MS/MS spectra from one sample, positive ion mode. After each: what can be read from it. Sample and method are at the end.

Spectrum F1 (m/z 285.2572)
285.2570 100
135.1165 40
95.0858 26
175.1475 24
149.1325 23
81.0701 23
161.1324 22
Ion formula C21H33+; adduct and structure open. CE 28.
Peaks: 81.0701 C6H9+; 95.0858 C7H11+; 135.1165 C10H15+; 149.1325 C11H17+; 161.1324 C12H17+; 175.1475 C13H19+; 285.2570 C21H33+ (precursor)

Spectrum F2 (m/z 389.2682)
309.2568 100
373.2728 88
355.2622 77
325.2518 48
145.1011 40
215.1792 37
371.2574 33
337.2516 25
Ion formula C24H37O4+; adduct and structure open. Class: Steroids and steroid derivatives. CE 28.
Peaks: 145.1011 C11H13+; 215.1792 C16H23+; 309.2568 C23H33+ (CH4O4 lost); 325.2518 C23H33O+ (CH2O2 + H2O lost); 371.2574 C24H35O3+ (H2O lost)

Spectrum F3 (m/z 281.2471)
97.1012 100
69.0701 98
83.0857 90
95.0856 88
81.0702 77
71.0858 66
Ion formula C18H33O2+; adduct and structure open. CE 28.
Peaks: 69.0701 C5H9+; 71.0858 C5H11+; 81.0702 C6H9+; 83.0857 C6H11+; 95.0856 C7H11+; 97.1012 C7H13+

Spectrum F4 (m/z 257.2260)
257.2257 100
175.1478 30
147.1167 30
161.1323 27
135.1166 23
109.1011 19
Ion formula C19H29+; adduct and structure open. CE 28.
Peaks: 109.1011 C8H13+; 135.1166 C10H15+; 147.1167 C11H15+; 161.1323 C12H17+ (C7H12 lost); 175.1478 C13H19+ (C6H10 lost); 257.2257 C19H29+ (precursor)

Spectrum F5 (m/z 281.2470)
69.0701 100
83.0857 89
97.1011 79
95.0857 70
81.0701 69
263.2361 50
Ion formula C18H33O2+; adduct and structure open. CE 28.
Peaks: 69.0701 C5H9+; 81.0701 C6H9+; 83.0857 C6H11+; 95.0857 C7H11+; 97.1011 C7H13+; 263.2361 C18H31O+ (H2O lost)

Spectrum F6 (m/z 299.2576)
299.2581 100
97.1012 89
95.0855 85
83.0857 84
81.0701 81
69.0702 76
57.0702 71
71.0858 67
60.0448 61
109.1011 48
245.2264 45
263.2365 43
Ion formula C18H35O3+; adduct and structure open. CE 28.
Peaks: 57.0702 C4H9+; 69.0702 C5H9+; 71.0858 C5H11+; 81.0701 C6H9+; 83.0857 C6H11+; 95.0855 C7H11+; 97.1012 C7H13+; 109.1011 C8H13+; 245.2264 C18H29+ (3 H2O lost); 263.2365 C18H31O+ (2 H2O lost); 299.2581 C18H35O3+ (precursor)

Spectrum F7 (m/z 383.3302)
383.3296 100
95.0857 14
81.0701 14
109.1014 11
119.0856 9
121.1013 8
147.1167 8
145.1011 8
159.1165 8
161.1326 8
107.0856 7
Ion formula C27H43O+; adduct and structure open. CE 28.
Peaks: 81.0701 C6H9+; 95.0857 C7H11+; 107.0856 C8H11+; 109.1014 C8H13+; 119.0856 C9H11+; 121.1013 C9H13+; 145.1011 C11H13+; 147.1167 C11H15+; 159.1165 C12H15+; 161.1326 C12H17+; 383.3296 C27H43O+ (precursor)

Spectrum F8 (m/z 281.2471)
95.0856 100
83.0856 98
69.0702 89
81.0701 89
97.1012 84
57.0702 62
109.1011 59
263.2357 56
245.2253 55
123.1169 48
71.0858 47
Ion formula C18H33O2+; adduct and structure open. CE 28.
Peaks: 57.0702 C4H9+; 69.0702 C5H9+; 71.0858 C5H11+; 81.0701 C6H9+; 83.0856 C6H11+; 95.0856 C7H11+; 97.1012 C7H13+; 109.1011 C8H13+; 123.1169 C9H15+; 245.2253 C18H29+ (2 H2O lost)

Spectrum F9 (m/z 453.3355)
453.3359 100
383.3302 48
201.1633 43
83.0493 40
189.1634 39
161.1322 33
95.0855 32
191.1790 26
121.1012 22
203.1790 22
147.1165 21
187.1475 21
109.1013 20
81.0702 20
Ion formula C30H45O3+; adduct and structure open. Class: Prenol lipids. CE 28.
Peaks: 81.0702 C6H9+; 83.0493 C5H7O+; 95.0855 C7H11+; 109.1013 C8H13+; 121.1012 C9H13+; 147.1165 C11H15+; 161.1322 C12H17+; 187.1475 C14H19+; 189.1634 C14H21+; 191.1790 C14H23+; 201.1633 C15H21+; 203.1790 C15H23+; 383.3302 C27H43O+ (C3H2O2 lost); 453.3359 C30H45O3+ (precursor)
Candidates, with the chance of each: 0.06 Zizyberanalic acid, C=C(C)C1CCC2(C(=O)O)CCC3(C)C(CCC4C5(C)C(C=O)C(O)C(C)(C)C5CCC43C)C12 as [M+H-H2O]+; 0.05 Wilforlide B, CC12CC(OC1=O)C1(C)CCC3(C)C(=CCC4C5(C)CCC(=O)C(C)(C)C5CCC43C)C1C2 as [M+H]+; 0.05 3-Oxopomolic acid, CC1CCC2(C(=O)O)CCC3(C)C(=CCC4C5(C)CCC(=O)C(C)(C)C5CCC43C)C2C1(C)O as [M+H-H2O]+; 0.03 CC1CCC23CCC4(C)C5(C)CCC6C(C)(C)C(=O)CCC6(C)C5C=CC4(OC2=O)C3C1C as [M+H]+; 0.81 not listed

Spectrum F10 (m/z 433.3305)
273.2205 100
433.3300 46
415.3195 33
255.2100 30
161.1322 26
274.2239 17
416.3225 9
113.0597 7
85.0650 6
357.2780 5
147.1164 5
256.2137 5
Ion formula C27H45O4+; adduct and structure open. CE 28.
Peaks: 85.0650 C5H9O+; 113.0597 C6H9O2+; 147.1164 C11H15+; 161.1322 C12H17+; 255.2100 C19H27+; 273.2205 C19H29O+; 357.2780 C24H37O2+ (C3H8O2 lost); 415.3195 C27H43O3+ (H2O lost); 433.3300 C27H45O4+ (precursor)

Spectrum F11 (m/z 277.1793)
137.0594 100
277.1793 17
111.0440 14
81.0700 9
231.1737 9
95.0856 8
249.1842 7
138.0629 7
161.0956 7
Ion formula C17H25O3+; adduct and structure open. May be an in-source fragment. CE 28.
Peaks: 81.0700 C6H9+; 95.0856 C7H11+; 111.0440 C6H7O2+; 137.0594 C8H9O2+; 161.0956 C11H13O+; 231.1737 C16H23O+ (CH2O2 lost); 249.1842 C16H25O2+ (CO lost); 277.1793 C17H25O3+ (precursor)

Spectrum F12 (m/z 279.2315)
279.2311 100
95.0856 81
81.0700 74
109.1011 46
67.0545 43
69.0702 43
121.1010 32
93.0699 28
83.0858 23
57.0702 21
Ion formula C18H31O2+; adduct and structure open. CE 28.
Peaks: 57.0702 C4H9+; 67.0545 C5H7+; 69.0702 C5H9+; 81.0700 C6H9+; 83.0858 C6H11+; 93.0699 C7H9+; 95.0856 C7H11+; 109.1011 C8H13+; 121.1010 C9H13+; 279.2311 C18H31O2+ (precursor)

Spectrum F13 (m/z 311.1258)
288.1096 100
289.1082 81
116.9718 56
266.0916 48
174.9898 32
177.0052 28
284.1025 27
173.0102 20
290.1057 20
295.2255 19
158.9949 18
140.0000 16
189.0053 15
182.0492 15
No annotation. CE 28.

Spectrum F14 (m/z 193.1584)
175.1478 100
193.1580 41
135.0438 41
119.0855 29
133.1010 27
Ion formula C13H21O+; adduct and structure open. CE 28.
Peaks: 119.0855 C9H11+ (C4H10O lost); 133.1010 C10H13+ (C3H8O lost); 175.1478 C13H19+ (H2O lost); 193.1580 C13H21O+ (precursor)

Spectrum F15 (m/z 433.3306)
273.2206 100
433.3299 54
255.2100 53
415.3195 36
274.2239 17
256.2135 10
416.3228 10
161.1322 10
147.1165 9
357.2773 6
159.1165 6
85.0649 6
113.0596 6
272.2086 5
Ion formula C27H45O4+; adduct and structure open. CE 28.
Peaks: 85.0649 C5H9O+; 113.0596 C6H9O2+; 147.1165 C11H15+; 159.1165 C12H15+; 161.1322 C12H17+; 255.2100 C19H27+; 273.2206 C19H29O+; 415.3195 C27H43O3+ (H2O lost); 433.3299 C27H45O4+ (precursor)

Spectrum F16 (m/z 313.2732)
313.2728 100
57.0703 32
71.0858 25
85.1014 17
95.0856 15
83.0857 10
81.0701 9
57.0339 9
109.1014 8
Ion formula C19H37O3+; adduct and structure open. May be an in-source fragment. CE 28.
Peaks: 57.0339 C3H5O+; 57.0703 C4H9+; 71.0858 C5H11+; 81.0701 C6H9+; 83.0857 C6H11+; 85.1014 C6H13+; 95.0856 C7H11+; 109.1014 C8H13+; 313.2728 C19H37O3+ (precursor)

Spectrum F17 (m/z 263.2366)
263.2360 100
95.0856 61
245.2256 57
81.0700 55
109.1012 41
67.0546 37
Ion formula C18H31O+; adduct and structure open. CE 28.
Peaks: 67.0546 C5H7+; 81.0700 C6H9+; 95.0856 C7H11+; 109.1012 C8H13+; 245.2256 C18H29+ (H2O lost); 263.2360 C18H31O+ (precursor)

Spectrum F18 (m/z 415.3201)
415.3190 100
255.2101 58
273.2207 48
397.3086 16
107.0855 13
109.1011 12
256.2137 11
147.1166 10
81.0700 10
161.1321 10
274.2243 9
Ion formula C27H43O3+; adduct and structure open. CE 28.
Peaks: 81.0700 C6H9+; 107.0855 C8H11+; 109.1011 C8H13+; 147.1166 C11H15+; 161.1321 C12H17+; 255.2101 C19H27+; 273.2207 C19H29O+; 415.3190 C27H43O3+ (precursor)

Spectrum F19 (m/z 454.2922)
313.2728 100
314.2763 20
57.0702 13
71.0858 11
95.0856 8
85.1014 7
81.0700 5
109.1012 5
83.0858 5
LPE 16:0, C21H44NO7P, [M+H]+; lysophosphatidylethanolamine by its class-specific fragments. CE 28.
Peaks: 57.0702 C4H9+; 71.0858 C5H11+; 81.0700 C6H9+; 83.0858 C6H11+; 85.1014 C6H13+; 95.0856 C7H11+; 109.1012 C8H13+; 313.2728 C19H37O3+

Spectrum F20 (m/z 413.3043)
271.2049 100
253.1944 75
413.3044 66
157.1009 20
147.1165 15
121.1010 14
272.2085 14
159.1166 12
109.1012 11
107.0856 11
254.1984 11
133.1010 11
Ion formula C27H41O3+; adduct and structure open. Class: Steroids and steroid derivatives. CE 28.
Peaks: 107.0856 C8H11+; 109.1012 C8H13+; 121.1010 C9H13+; 133.1010 C10H13+; 147.1165 C11H15+; 157.1009 C12H13+; 159.1166 C12H15+; 253.1944 C19H25+; 271.2049 C19H27O+; 413.3044 C27H41O3+ (precursor)

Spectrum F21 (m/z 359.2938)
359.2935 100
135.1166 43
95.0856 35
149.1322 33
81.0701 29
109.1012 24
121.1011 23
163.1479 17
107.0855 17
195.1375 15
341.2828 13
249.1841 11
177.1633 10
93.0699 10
[M+H-H2O]+ of Lithocholic acid (C24H40O3); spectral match. CC(CCC(=O)O)C1CCC2C3CCC4CC(O)CCC4(C)C3CCC12C. CE 28.
Peaks: 81.0701 C6H9+; 93.0699 C7H9+; 95.0856 C7H11+; 107.0855 C8H11+; 109.1012 C8H13+; 121.1011 C9H13+; 135.1166 C10H15+; 149.1322 C11H17+; 163.1479 C12H19+; 177.1633 C13H21+; 195.1375 C12H19O2+; 249.1841 C16H25O2+; 341.2828 C24H37O+ (H2O lost); 359.2935 C24H39O2+ (precursor)

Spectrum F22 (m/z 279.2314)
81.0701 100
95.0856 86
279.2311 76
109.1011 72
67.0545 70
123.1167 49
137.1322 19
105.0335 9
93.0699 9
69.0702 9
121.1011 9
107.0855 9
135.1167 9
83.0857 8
Ion formula C18H31O2+; adduct and structure open. CE 28.
Peaks: 67.0545 C5H7+; 69.0702 C5H9+; 81.0701 C6H9+; 83.0857 C6H11+; 93.0699 C7H9+; 95.0856 C7H11+; 105.0335 C7H5O+; 107.0855 C8H11+; 109.1011 C8H13+; 121.1011 C9H13+; 123.1167 C9H15+; 135.1167 C10H15+; 137.1322 C10H17+; 279.2311 C18H31O2+ (precursor)

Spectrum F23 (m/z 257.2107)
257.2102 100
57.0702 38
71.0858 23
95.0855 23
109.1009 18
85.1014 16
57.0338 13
Ion formula C15H29O3+; adduct and structure open. Class: Glycerolipids. CE 28.
Peaks: 57.0338 C3H5O+; 57.0702 C4H9+; 71.0858 C5H11+; 85.1014 C6H13+; 95.0855 C7H11+; 109.1009 C8H13+; 257.2102 C15H29O3+ (precursor)

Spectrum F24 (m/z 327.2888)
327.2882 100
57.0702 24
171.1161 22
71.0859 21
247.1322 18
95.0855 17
Ion formula C20H39O3+; adduct and structure open. CE 28.
Peaks: 57.0702 C4H9+; 71.0859 C5H11+; 95.0855 C7H11+; 327.2882 C20H39O3+ (precursor)

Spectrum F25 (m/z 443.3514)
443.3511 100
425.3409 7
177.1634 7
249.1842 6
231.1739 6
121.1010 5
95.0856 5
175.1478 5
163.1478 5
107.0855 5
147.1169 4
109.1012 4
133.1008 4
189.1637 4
Ion formula C29H47O3+; adduct and structure open. CE 28.
Peaks: 95.0856 C7H11+; 107.0855 C8H11+; 109.1012 C8H13+; 121.1010 C9H13+; 133.1008 C10H13+; 147.1169 C11H15+; 163.1478 C12H19+; 175.1478 C13H19+; 177.1634 C13H21+; 189.1637 C14H21+; 231.1739 C16H23O+; 249.1842 C16H25O2+; 425.3409 C29H45O2+ (H2O lost); 443.3511 C29H47O3+ (precursor)

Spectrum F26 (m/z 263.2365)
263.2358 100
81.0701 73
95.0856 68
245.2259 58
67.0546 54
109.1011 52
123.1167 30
Ion formula C18H31O+; adduct and structure open. CE 28.
Peaks: 67.0546 C5H7+; 81.0701 C6H9+; 95.0856 C7H11+; 109.1011 C8H13+; 123.1167 C9H15+; 245.2259 C18H29+ (H2O lost); 263.2358 C18H31O+ (precursor)

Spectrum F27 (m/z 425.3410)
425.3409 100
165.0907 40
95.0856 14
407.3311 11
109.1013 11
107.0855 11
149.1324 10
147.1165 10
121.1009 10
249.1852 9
Ion formula C29H45O2+; adduct and structure open. CE 28.
Peaks: 95.0856 C7H11+; 107.0855 C8H11+; 109.1013 C8H13+; 121.1009 C9H13+; 147.1165 C11H15+; 149.1324 C11H17+; 165.0907 C10H13O2+; 249.1852 C16H25O2+; 407.3311 C29H43O+ (H2O lost); 425.3409 C29H45O2+ (precursor)

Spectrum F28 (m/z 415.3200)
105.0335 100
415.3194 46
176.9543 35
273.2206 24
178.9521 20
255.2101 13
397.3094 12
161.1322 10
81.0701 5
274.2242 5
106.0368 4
Ion formula C27H43O3+; adduct and structure open. CE 28.
Peaks: 81.0701 C6H9+; 105.0335 C7H5O+; 161.1322 C12H17+; 255.2101 C19H27+; 273.2206 C19H29O+; 397.3094 C27H41O2+ (H2O lost); 415.3194 C27H43O3+ (precursor)

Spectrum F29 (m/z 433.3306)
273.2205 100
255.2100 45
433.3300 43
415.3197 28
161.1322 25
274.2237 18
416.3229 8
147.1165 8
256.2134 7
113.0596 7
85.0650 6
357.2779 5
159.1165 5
Ion formula C27H45O4+; adduct and structure open. CE 28.
Peaks: 85.0650 C5H9O+; 113.0596 C6H9O2+; 147.1165 C11H15+; 159.1165 C12H15+; 161.1322 C12H17+; 255.2100 C19H27+; 273.2205 C19H29O+; 357.2779 C24H37O2+ (C3H8O2 lost); 415.3197 C27H43O3+ (H2O lost); 433.3300 C27H45O4+ (precursor)

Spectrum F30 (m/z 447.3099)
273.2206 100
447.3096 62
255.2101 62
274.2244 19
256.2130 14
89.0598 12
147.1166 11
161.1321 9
Ion formula C27H43O5+; adduct and structure open. CE 28.
Peaks: 147.1166 C11H15+; 161.1321 C12H17+; 255.2101 C19H27+; 273.2206 C19H29O+; 447.3096 C27H43O5+ (precursor)
